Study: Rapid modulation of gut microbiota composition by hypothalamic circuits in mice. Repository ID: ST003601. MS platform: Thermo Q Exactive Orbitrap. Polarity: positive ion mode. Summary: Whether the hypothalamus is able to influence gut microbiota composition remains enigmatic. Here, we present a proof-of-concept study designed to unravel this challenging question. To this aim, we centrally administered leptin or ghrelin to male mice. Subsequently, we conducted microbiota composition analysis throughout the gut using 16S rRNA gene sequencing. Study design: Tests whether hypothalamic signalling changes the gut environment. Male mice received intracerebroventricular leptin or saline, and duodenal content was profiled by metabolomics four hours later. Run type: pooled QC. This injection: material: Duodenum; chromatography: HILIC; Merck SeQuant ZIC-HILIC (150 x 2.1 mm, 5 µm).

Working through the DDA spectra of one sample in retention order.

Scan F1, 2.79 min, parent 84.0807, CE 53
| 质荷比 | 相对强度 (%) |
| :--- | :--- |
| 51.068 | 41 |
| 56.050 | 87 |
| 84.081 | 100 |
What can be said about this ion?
Composition C5H10N+; not identified further. Confidence 1.00.
Peaks:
- 56.050 C3H6N+ (C2H4 lost)
- 84.081 precursor

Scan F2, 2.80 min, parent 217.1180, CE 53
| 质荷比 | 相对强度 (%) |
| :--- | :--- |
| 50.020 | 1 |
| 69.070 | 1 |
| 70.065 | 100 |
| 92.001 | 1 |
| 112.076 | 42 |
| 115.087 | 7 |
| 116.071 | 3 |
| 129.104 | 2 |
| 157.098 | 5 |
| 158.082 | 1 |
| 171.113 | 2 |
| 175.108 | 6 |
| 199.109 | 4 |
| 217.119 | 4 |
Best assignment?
2,5-Bis(acetylamino)pentanoic acid, C9H16N2O4, [M+H]+, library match (level 2). SMILES CC(=O)NCCCC(NC(C)=O)C(=O)O. Belongs to Carboxylic acids and derivatives.
Peaks:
- 70.065 C4H8N+
- 112.076 C6H10NO+
- 115.087 C5H11N2O+
- 116.071 C5H10NO2+
- 157.098 C7H13N2O2+ (C2H4O2 lost)
- 158.082 C7H12NO3+ (C2H5NO lost)
- 171.113 C8H15N2O2+ (CH2O2 lost)
- 175.108 C7H15N2O3+ (C2H2O lost)
- 217.119 precursor

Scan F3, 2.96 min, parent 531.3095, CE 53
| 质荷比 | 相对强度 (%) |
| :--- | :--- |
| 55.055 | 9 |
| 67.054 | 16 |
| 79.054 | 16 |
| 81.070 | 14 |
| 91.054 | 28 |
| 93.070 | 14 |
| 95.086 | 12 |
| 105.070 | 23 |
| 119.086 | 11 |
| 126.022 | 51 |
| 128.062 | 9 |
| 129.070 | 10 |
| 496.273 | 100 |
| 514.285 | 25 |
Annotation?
Ion formula probably C26H47N2O7S+. Another ion of the same compound would help confirm this. Confidence 0.75.
Peaks:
- 55.055 C4H7+
- 67.054 C5H7+
- 79.054 C6H7+
- 81.070 C6H9+
- 91.054 C7H7+
- 93.070 C7H9+
- 95.086 C7H11+
- 105.070 C8H9+
- 119.086 C9H11+
- 126.022 C2H8NO3S+
- 129.070 C10H9+
- 496.273 C26H42NO6S+ (H2O + NH3 lost)
- 514.285 C26H44NO7S+ (NH3 lost)
